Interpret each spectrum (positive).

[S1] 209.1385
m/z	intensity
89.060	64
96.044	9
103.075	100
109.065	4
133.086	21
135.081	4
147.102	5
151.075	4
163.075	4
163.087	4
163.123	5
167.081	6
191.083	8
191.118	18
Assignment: Likely formula C9H20O5 ([M+H]+, ion C9H21O5+). Confidence 0.97. Elutes at 170 s.
Ranked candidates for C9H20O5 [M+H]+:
  COCCOCCOCCOCCO, p=0.44
  something else, p=0.56
Peak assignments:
  m/z 147.102 C7H15O3+ loss of C2H6O2
  m/z 109.065 C7H9O+
  m/z 103.075 C5H11O2+
  m/z 89.060 C4H9O2+

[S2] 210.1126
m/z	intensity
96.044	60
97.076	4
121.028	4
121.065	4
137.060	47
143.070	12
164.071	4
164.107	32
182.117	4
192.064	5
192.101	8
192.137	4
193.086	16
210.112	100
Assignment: Likely formula C11H15NO3 ([M+H]+, ion C11H16NO3+). Confidence 0.89. Elutes at 173 s.
Peak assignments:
  m/z 210.112 C11H16NO3+ precursor
  m/z 193.086 C11H13O3+ loss of NH3
  m/z 182.117 C10H16NO2+ loss of CO
  m/z 164.107 C10H14NO+ loss of CH2O2
  m/z 164.071 C9H10NO2+ loss of C2H6O
  m/z 143.070 C7H11O3+ loss of C4H5N
  m/z 137.060 C8H9O2+ loss of C3H7NO
  m/z 121.065 C8H9O+ loss of C3H7NO2
  m/z 121.028 C7H5O2+ loss of C4H11NO
  m/z 96.044 C5H6NO+

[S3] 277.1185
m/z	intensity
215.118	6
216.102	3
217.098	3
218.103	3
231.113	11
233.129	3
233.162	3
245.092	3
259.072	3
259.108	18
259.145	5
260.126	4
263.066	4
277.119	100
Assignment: The ion is C14H17N2O4+. Confidence 0.99. Elutes at 174 s.
Peak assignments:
  m/z 277.119 C14H17N2O4+ precursor
  m/z 259.108 C14H15N2O3+ loss of H2O
  m/z 245.092 C13H13N2O3+ loss of CH4O
  m/z 233.129 C13H17N2O2+ loss of CO2
  m/z 231.113 C13H15N2O2+ loss of CH2O2
  m/z 216.102 C13H14NO2+ loss of CH3NO2
  m/z 215.118 C13H15N2O+ loss of CH2O3

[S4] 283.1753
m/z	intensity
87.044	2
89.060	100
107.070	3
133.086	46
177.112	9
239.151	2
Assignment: Neutral formula C12H26O7 ([M+H]+); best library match Hexaethylene glycol, SMILES OCCOCCOCCOCCOCCOCCO. Elutes at 174 s.
Peak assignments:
  m/z 177.112 C8H17O4+ from *CCOCCOCCOCCO
  m/z 89.060 C4H9O2+ from *CCOCCO
  m/z 87.044 C4H7O2+

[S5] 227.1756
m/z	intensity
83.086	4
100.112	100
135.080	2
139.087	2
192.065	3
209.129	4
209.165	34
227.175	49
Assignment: The ion is C12H23N2O2+. Confidence 1.00. Elutes at 176 s.
Peak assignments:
  m/z 227.175 C12H23N2O2+ precursor
  m/z 209.165 C12H21N2O+ loss of H2O
  m/z 100.112 C6H14N+

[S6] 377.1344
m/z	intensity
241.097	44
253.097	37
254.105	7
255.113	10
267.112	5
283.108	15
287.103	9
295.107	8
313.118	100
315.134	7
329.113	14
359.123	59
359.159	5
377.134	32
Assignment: Likely formula C18H20N2O7 ([M+H]+, ion C18H21N2O7+). Confidence 0.97. Elutes at 176 s.
Peak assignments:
  m/z 377.134 C18H21N2O7+ precursor
  m/z 359.123 C18H19N2O6+ loss of H2O
  m/z 329.113 C17H17N2O5+ loss of CH4O2
  m/z 315.134 C17H19N2O4+ loss of CH2O3
  m/z 313.118 C17H17N2O4+ loss of CH2O2 + H2O
  m/z 295.107 C17H15N2O3+ loss of CH6O4
  m/z 287.103 C15H15N2O4+ loss of C3H6O3
  m/z 283.108 C16H15N2O3+ loss of C2H6O4
  m/z 267.112 C16H15N2O2+
  m/z 255.113 C15H15N2O2+
  m/z 253.097 C15H13N2O2+
  m/z 241.097 C14H13N2O2+

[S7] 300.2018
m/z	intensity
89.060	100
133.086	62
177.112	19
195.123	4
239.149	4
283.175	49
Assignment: C12H26O7, seen as [M+NH4]+; assigned to Hexaethylene glycol, OCCOCCOCCOCCOCCOCCO. Confidence 0.95. Elutes at 177 s.
Ranked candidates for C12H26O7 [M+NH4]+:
  Hexaethylene glycol, OCCOCCOCCOCCOCCOCCO, p=0.95
  something else, p=0.05
Peak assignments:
  m/z 283.175 C12H27O7+ loss of NH3
  m/z 89.060 C4H9O2+ from *CCOCCO

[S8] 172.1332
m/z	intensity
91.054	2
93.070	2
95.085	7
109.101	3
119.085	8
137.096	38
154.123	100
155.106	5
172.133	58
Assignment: Neutral formula C9H17NO2 ([M+H]+); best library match gabapentin, SMILES NCC1(CC(=O)O)CCCCC1. Elutes at 177 s.
Peak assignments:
  m/z 172.133 C9H18NO2+ precursor
  m/z 155.106 C9H15O2+ loss of NH3
  m/z 154.123 C9H16NO+ loss of H2O
  m/z 137.096 C9H13O+ loss of H2O + NH3
  m/z 119.085 C9H11+ loss of 2 H2O + NH3
  m/z 109.101 C8H13+ loss of CH5NO2
  m/z 95.085 C7H11+ loss of C2H7NO2
  m/z 93.070 C7H9+ loss of C2H9NO2
  m/z 91.054 C7H7+ loss of C2H11NO2

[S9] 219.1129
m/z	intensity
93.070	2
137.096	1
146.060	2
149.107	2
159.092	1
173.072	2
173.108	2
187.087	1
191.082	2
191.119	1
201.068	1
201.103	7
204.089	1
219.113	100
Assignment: The ion is C12H15N2O2+. Confidence 0.97. Elutes at 179 s.
Peak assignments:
  m/z 219.113 C12H15N2O2+ precursor
  m/z 204.089 C11H12N2O2+•
  m/z 201.103 C12H13N2O+ loss of H2O
  m/z 191.082 C10H11N2O2+ loss of C2H4
  m/z 187.087 C11H11N2O+ loss of CH4O
  m/z 173.108 C11H13N2+ loss of CH2O2
  m/z 173.072 C10H9N2O+ loss of C2H6O
  m/z 159.092 C10H11N2+ loss of C2H4O2
  m/z 149.107 C9H13N2+ loss of C3H2O2
  m/z 146.060 C9H8NO+ loss of C3H7NO
  m/z 137.096 C9H13O+ loss of C3H2N2O
  m/z 93.070 C7H9+

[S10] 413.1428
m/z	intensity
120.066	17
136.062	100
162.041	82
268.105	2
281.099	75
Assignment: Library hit: N6-Threonylcarbamoyladenosine; C15H20N6O8; [M+H]+; CC(O)C(NC(=O)Nc1ncnc2c1ncn2C1OC(CO)C(O)C1O)C(=O)O. Elutes at 180 s.
Peak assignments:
  m/z 281.099 C10H13N6O4+ from *n1cnc2c(NC(=O)NC(C(=O)O)C(C)O)ncnc21
  m/z 162.041 C6H4N5O+
  m/z 136.062 C5H6N5+ protonated adenine
  m/z 120.066 C4H10NO3+ from *NC(C(=O)O)C(C)O

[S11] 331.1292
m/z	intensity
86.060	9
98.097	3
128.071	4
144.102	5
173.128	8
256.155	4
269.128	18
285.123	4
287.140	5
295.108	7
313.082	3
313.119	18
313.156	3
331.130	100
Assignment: Likely formula C17H18N2O5 ([M+H]+, ion C17H19N2O5+). Confidence 0.72. Elutes at 183 s.
Peak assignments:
  m/z 331.130 C17H19N2O5+ precursor
  m/z 313.119 C17H17N2O4+ loss of H2O
  m/z 295.108 C17H15N2O3+ loss of 2 H2O
  m/z 285.123 C16H17N2O3+ loss of CH2O2
  m/z 269.128 C16H17N2O2+ loss of CH2O3
  m/z 144.102 C7H14NO2+
  m/z 128.071 C6H10NO2+
  m/z 98.097 C6H12N+
  m/z 86.060 C4H8NO+

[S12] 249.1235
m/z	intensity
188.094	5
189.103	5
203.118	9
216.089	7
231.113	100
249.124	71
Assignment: Likely formula C13H16N2O3 ([M+H]+, ion C13H17N2O3+). Confidence 0.90. Elutes at 184 s.
Ranked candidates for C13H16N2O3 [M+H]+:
  Cc1c(N)c(O)c2c(C)c3n(c2c1O)CCC3O, p=0.05
  Cc1c(CO)c2c(n1C)C(=O)C=C(N(C)C)C2=O, p=0.05
  CC1=C(N2CC2)C(=O)C(CCO)=C(N2CC2)C1=O, p=0.03
  something else, p=0.87
Peak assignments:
  m/z 249.124 C13H17N2O3+ precursor
  m/z 231.113 C13H15N2O2+ loss of H2O
  m/z 203.118 C12H15N2O+ loss of CH2O2
  m/z 189.103 C11H13N2O+ loss of C2H4O2

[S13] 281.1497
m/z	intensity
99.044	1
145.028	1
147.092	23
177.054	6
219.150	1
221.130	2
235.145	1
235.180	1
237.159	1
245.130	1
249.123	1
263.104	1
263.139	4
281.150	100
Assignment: Best ion formula, uncertain: C14H21N2O4+. Confidence 0.84. Elutes at 186 s.
Peak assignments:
  m/z 281.150 C14H21N2O4+ precursor
  m/z 263.139 C14H19N2O3+ loss of H2O
  m/z 235.145 C13H19N2O2+ loss of CH2O2
  m/z 177.054 C10H9O3+
  m/z 147.092 C9H11N2+
  m/z 145.028 C9H5O2+

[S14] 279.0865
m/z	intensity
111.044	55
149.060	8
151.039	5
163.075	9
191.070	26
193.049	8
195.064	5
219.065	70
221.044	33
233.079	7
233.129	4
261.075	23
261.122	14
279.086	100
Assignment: The ion is C14H15O6+. Confidence 1.00. Elutes at 186 s.
Peak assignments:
  m/z 279.086 C14H15O6+ precursor
  m/z 261.075 C14H13O5+ loss of H2O
  m/z 221.044 C11H9O5+ loss of C3H6O
  m/z 219.065 C12H11O4+ loss of C2H4O2
  m/z 193.049 C10H9O4+ loss of C4H6O2
  m/z 191.070 C11H11O3+ loss of C3H4O3
  m/z 163.075 C10H11O2+
  m/z 151.039 C8H7O3+
  m/z 149.060 C9H9O2+
  m/z 111.044 C6H7O2+

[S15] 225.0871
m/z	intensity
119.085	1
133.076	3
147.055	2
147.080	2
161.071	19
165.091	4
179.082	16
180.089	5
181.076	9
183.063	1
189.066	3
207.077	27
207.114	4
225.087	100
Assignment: Likely formula C10H12N2O4 ([M+H]+, ion C10H13N2O4+). Confidence 0.92. Elutes at 187 s.
Peak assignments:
  m/z 225.087 C10H13N2O4+ precursor
  m/z 207.077 C10H11N2O3+ loss of H2O
  m/z 189.066 C10H9N2O2+ loss of 2 H2O
  m/z 180.089 C9H12N2O2+•
  m/z 179.082 C9H11N2O2+ loss of CH2O2
  m/z 161.071 C9H9N2O+ loss of CH2O2 + H2O
  m/z 147.055 C8H7N2O+ loss of C2H6O3
  m/z 133.076 C8H9N2+ loss of C2H4O4
  m/z 119.085 C9H11+

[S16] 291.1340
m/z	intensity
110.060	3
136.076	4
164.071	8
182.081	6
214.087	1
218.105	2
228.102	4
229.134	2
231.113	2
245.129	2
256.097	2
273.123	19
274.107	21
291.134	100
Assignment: The ion is C15H19N2O4+. Confidence 0.99. Elutes at 188 s.
Peak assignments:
  m/z 291.134 C15H19N2O4+ precursor
  m/z 274.107 C15H16NO4+ loss of NH3
  m/z 273.123 C15H17N2O3+ loss of H2O
  m/z 256.097 C15H14NO3+ loss of H2O + NH3
  m/z 245.129 C14H17N2O2+ loss of CH2O2
  m/z 231.113 C13H15N2O2+ loss of C2H4O2
  m/z 229.134 C14H17N2O+ loss of CH2O3
  m/z 228.102 C14H14NO2+ loss of CH5NO2
  m/z 214.087 C13H12NO2+ loss of C2H7NO2
  m/z 182.081 C9H12NO3+
  m/z 164.071 C9H10NO2+
  m/z 136.076 C8H10NO+
  m/z 110.060 C6H8NO+

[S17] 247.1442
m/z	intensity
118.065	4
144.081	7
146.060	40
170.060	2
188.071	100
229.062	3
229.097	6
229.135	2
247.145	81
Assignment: The ion is C14H19N2O2+. Confidence 1.00. Elutes at 190 s.
Peak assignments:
  m/z 247.145 C14H19N2O2+ precursor
  m/z 188.071 C11H10NO2+ loss of C3H9N
  m/z 146.060 C9H8NO+
  m/z 144.081 C10H10N+

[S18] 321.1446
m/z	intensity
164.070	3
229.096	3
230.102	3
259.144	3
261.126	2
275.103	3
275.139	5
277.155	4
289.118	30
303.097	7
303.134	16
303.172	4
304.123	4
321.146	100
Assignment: The ion is C16H21N2O5+. Confidence 1.00. Elutes at 191 s.
Peak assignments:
  m/z 321.146 C16H21N2O5+ precursor
  m/z 303.134 C16H19N2O4+ loss of H2O
  m/z 289.118 C15H17N2O4+ loss of CH4O
  m/z 277.155 C15H21N2O3+ loss of CO2
  m/z 275.139 C15H19N2O3+ loss of CH2O2
  m/z 275.103 C14H15N2O4+ loss of C2H6O
  m/z 259.144 C15H19N2O2+ loss of CH2O3
  m/z 230.102 C10H16NO5+ loss of C6H5N
  m/z 229.096 C13H13N2O2+ loss of C3H8O3
  m/z 164.070 C9H10NO2+

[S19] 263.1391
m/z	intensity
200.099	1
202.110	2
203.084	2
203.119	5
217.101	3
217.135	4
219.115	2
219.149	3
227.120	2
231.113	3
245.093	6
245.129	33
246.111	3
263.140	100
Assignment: The ion is C14H19N2O3+. Confidence 0.99. Elutes at 191 s.
Peak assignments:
  m/z 263.140 C14H19N2O3+ precursor
  m/z 245.129 C14H17N2O2+ loss of H2O
  m/z 231.113 C13H15N2O2+ loss of CH4O
  m/z 219.149 C13H19N2O+ loss of CO2
  m/z 203.119 C12H15N2O+ loss of C2H4O2

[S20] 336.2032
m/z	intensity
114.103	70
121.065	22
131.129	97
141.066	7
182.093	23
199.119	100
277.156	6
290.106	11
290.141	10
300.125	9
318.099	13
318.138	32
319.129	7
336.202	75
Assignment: Likely formula C16H25N5O3 ([M+H]+, ion C16H26N5O3+). Confidence 0.97. Elutes at 192 s.
Ranked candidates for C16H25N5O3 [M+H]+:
  N=C(N)NCCCCNC(=O)CC(=O)NCCc1ccc(O)cc1 (in silico), p=0.18
  something else, p=0.82
Peak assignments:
  m/z 336.202 C16H26N5O3+ precursor
  m/z 199.119 C8H15N4O2+
  m/z 182.093 C8H12N3O2+
  m/z 141.066 C6H9N2O2+
  m/z 131.129 C5H15N4+
  m/z 121.065 C8H9O+
  m/z 114.103 C5H12N3+

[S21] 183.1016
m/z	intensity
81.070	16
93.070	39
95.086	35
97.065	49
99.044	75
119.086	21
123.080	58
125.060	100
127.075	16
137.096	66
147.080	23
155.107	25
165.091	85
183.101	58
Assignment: The ion is C10H15O3+. Confidence 1.00. Elutes at 192 s.
Peak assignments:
  m/z 183.101 C10H15O3+ precursor
  m/z 165.091 C10H13O2+ loss of H2O
  m/z 155.107 C9H15O2+ loss of CO
  m/z 147.080 C10H11O+ loss of 2 H2O
  m/z 137.096 C9H13O+ loss of CH2O2
  m/z 127.075 C7H11O2+ loss of C3H4O
  m/z 125.060 C7H9O2+ loss of C3H6O
  m/z 119.086 C9H11+ loss of CH2O2 + H2O
  m/z 99.044 C5H7O2+ loss of C5H8O
  m/z 97.065 C6H9O+ loss of C4H6O2
  m/z 95.086 C7H11+ loss of C3H4O3
  m/z 93.070 C7H9+ loss of C3H6O3
  m/z 81.070 C6H9+

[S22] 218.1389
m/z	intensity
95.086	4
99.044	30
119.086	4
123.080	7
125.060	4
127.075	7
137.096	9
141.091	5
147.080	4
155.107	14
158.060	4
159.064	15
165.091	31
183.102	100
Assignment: The ion is C10H20NO4+. Confidence 1.00. Elutes at 193 s.
Peak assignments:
  m/z 183.102 C10H15O3+ loss of H2O + NH3
  m/z 165.091 C10H13O2+ loss of 2 H2O + NH3
  m/z 155.107 C9H15O2+ loss of CH5NO2
  m/z 141.091 C8H13O2+ loss of C2H7NO2
  m/z 137.096 C9H13O+ loss of CH7NO3
  m/z 127.075 C7H11O2+ loss of C3H9NO2
  m/z 99.044 C5H7O2+

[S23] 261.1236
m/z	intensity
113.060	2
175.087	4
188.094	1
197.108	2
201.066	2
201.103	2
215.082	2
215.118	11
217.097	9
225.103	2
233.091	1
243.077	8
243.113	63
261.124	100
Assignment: The ion is C14H17N2O3+. Confidence 1.00. Elutes at 194 s.
Peak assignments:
  m/z 261.124 C14H17N2O3+ precursor
  m/z 243.113 C14H15N2O2+ loss of H2O
  m/z 217.097 C12H13N2O2+ loss of C2H4O
  m/z 215.118 C13H15N2O+ loss of CH2O2
  m/z 175.087 C10H11N2O+ loss of C4H6O2

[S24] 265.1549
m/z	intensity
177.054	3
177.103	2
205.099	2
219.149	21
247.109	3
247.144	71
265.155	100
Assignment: The ion is C14H21N2O3+. Confidence 1.00. Elutes at 197 s.
Ranked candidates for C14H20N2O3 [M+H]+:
  CC(C)C(NC(=O)CNCc1ccccc1)C(=O)O, p=0.05
  Phenylalanylvaline, CC(C)C(NC(=O)C(N)Cc1ccccc1)C(=O)O, p=0.04
  Valylphenylalanine, CC(C)C(N)C(=O)NC(Cc1ccccc1)C(=O)O, p=0.04
  something else, p=0.87
Peak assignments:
  m/z 265.155 C14H21N2O3+ precursor
  m/z 247.144 C14H19N2O2+ loss of H2O
  m/z 219.149 C13H19N2O+ loss of CH2O2

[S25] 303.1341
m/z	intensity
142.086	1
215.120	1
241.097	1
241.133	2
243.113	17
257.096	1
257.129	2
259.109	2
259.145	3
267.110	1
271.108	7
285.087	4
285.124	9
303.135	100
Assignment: The ion is C16H19N2O4+. Confidence 0.99. Elutes at 198 s.
Peak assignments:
  m/z 303.135 C16H19N2O4+ precursor
  m/z 285.124 C16H17N2O3+ loss of H2O
  m/z 271.108 C15H15N2O3+ loss of CH4O
  m/z 259.145 C15H19N2O2+ loss of CO2
  m/z 257.129 C15H17N2O2+ loss of CH2O2
  m/z 243.113 C14H15N2O2+ loss of C2H4O2
  m/z 241.133 C15H17N2O+ loss of CH2O3
  m/z 241.097 C14H13N2O2+ loss of C2H6O2
  m/z 142.086 C7H12NO2+

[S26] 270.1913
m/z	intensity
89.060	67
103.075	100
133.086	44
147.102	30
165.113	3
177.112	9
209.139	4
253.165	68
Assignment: C11H24O6, seen as [M+NH4]+; assigned to 2,5,8,11,14-Pentaoxahexadecan-16-ol, COCCOCCOCCOCCOCCO. Confidence 0.95. Elutes at 198 s.
Ranked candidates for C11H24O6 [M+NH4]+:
  2,5,8,11,14-Pentaoxahexadecan-16-ol, COCCOCCOCCOCCOCCO, p=0.95
  something else, p=0.05
Peak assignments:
  m/z 253.165 C11H25O6+ loss of NH3
  m/z 177.112 C8H17O4+ loss of C3H11NO2
  m/z 147.102 C7H15O3+ from *CCOCCOCCOC
  m/z 103.075 C5H11O2+ from *CCOCCOC
  m/z 89.060 C4H9O2+

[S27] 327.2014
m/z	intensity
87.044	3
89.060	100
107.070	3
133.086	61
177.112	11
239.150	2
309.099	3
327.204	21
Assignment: The ion is C14H31O8+. Confidence 1.00. Elutes at 200 s.
Peak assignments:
  m/z 327.204 C14H31O8+ precursor
  m/z 177.112 C8H17O4+
  m/z 89.060 C4H9O2+

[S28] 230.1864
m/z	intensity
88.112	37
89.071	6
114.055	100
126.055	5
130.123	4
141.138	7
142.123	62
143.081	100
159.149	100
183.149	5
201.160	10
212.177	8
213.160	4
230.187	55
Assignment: Likely formula C11H23N3O2 ([M+H]+, ion C11H24N3O2+). Confidence 0.99. Elutes at 200 s.
Peak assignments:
  m/z 230.187 C11H24N3O2+ precursor
  m/z 213.160 C11H21N2O2+ loss of NH3
  m/z 201.160 C10H21N2O2+ loss of CH3N
  m/z 183.149 C10H19N2O+ loss of CH5NO
  m/z 159.149 C8H19N2O+ loss of C3H5NO
  m/z 143.081 C6H11N2O2+ loss of C5H13N
  m/z 142.123 C8H16NO+ loss of C3H8N2O
  m/z 141.138 C8H17N2+ loss of C3H7NO2
  m/z 126.055 C6H8NO2+
  m/z 114.055 C5H8NO2+
  m/z 89.071 C3H9N2O+
  m/z 88.112 C5H14N+

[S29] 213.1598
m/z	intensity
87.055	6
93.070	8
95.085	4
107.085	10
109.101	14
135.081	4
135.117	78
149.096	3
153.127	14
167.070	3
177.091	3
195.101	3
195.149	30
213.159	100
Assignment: The ion is C11H21N2O2+. Confidence 0.99. Elutes at 201 s.
Peak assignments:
  m/z 213.159 C11H21N2O2+ precursor
  m/z 195.149 C11H19N2O+ loss of H2O
  m/z 153.127 C10H17O+ loss of CH4N2O
  m/z 135.117 C10H15+ loss of CH6N2O2
  m/z 135.081 C9H11O+ loss of C2H10N2O
  m/z 109.101 C8H13+
  m/z 107.085 C8H11+
  m/z 95.085 C7H11+
  m/z 93.070 C7H9+
  m/z 87.055 C3H7N2O+

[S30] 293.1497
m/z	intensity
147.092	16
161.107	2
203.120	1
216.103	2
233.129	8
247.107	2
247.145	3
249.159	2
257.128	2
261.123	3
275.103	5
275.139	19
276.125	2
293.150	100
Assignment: The ion is C15H21N2O4+. Confidence 0.98. Elutes at 202 s.
Peak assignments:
  m/z 293.150 C15H21N2O4+ precursor
  m/z 275.139 C15H19N2O3+ loss of H2O
  m/z 261.123 C14H17N2O3+ loss of CH4O
  m/z 257.128 C15H17N2O2+ loss of 2 H2O
  m/z 249.159 C14H21N2O2+ loss of CO2
  m/z 233.129 C13H17N2O2+ loss of C2H4O2
  m/z 216.103 C13H14NO2+ loss of C2H7NO2
  m/z 161.107 C10H13N2+
  m/z 147.092 C9H11N2+

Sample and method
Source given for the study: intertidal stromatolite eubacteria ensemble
Acquired on: Q Exactive
Preparation in this study: Water filtered, solid-phase extracted (PPL), eluted with methanol; reverse-phase C18 LC-MS on Q Exactive, positive electrospray.
Extract: methanol (100%)
Site: S3
Material: pool water (dissolved organic matter)
Method: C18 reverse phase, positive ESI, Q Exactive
Setting: stromatolite barrage pool
Title: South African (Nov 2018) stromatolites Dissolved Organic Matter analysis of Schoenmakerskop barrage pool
